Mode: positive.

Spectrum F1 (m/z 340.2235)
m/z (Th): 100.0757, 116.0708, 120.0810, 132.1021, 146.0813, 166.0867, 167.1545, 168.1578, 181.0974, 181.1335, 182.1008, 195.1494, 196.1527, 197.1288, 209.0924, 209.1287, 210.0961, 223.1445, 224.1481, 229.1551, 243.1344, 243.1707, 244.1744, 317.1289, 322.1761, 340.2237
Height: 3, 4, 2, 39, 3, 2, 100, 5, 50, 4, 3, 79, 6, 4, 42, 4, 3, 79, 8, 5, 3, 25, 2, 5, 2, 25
assignment: -, -, -, C6H14NO2+, -, -, C10H19N2+, -, C9H13N2O2+, -, -, C11H19N2O+, -, -, C10H13N2O3+, C11H17N2O2+, -, C12H19N2O2+, -, C11H21N2O3+, -, C12H23N2O3+, -, -, -, C17H30N3O4+ precursor
Call: Ion C17H30N3O4+, likely [M+H]+ of C17H29N3O4; structure open. Observed at 2.4 min.

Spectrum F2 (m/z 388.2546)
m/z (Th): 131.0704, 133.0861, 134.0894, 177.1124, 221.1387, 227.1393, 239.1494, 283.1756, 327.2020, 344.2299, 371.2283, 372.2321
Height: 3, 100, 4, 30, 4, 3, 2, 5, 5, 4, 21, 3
assignment: -, C6H13O3+ (*CCOCCOCCO), -, C8H17O4+ (*CCOCCOCCOCCO), -, -, -, C12H27O7+ (*OCCOCCOCCOCCOCCOCCO), C14H31O8+ (*OCCOCCOCCOCCOCCOCCOCCO), -, C16H35O9+, -
Call: Octaethylene glycol, OCCOCCOCCOCCOCCOCCOCCOCCO; C16H34O9, [M+NH4]+. No standard was run. Observed at 2.3 min.
Chance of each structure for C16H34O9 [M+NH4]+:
- Octaethylene glycol, OCCOCCOCCOCCOCCOCCOCCOCCO 0.92
- other 0.08

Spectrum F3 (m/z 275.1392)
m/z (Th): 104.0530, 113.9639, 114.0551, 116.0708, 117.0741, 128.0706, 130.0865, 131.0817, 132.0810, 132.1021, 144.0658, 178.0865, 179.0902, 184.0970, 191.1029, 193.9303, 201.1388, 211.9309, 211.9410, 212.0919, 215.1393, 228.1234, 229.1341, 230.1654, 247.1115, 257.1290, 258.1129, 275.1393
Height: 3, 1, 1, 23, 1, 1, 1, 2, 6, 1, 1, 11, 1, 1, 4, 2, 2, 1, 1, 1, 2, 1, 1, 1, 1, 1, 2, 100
assignment: -, -, -, C5H10NO2+, -, -, C6H12NO2+, C5H11N2O2+, C9H10N+, -, -, C10H12NO2+, -, -, -, -, C13H17N2+, -, -, -, -, -, -, -, -, -, C15H16NO3+, C15H19N2O3+ precursor
Call: Ion C15H19N2O3+, likely [M+H]+ of C15H18N2O3; structure open. Observed at 2.2 min.
Chance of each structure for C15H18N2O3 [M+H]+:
- O=C(O)C1CCCN1C(=O)C1Cc2ccccc2CN1 0.32
- O=C(O)C1Cc2ccccc2CN1C(=O)C1CCCN1 0.07
- other 0.61

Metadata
Species: Mitsuaria sp. BK037
MS platform: Q Exactive
This injection: material: culture supernatant; medium: R2A; extract: methanol-water (1:1); method: C18 reverse phase, positive mode, Q Exactive; strain: Mitsuaria sp. BK037
Study: Populus trees 153 microbial isolates
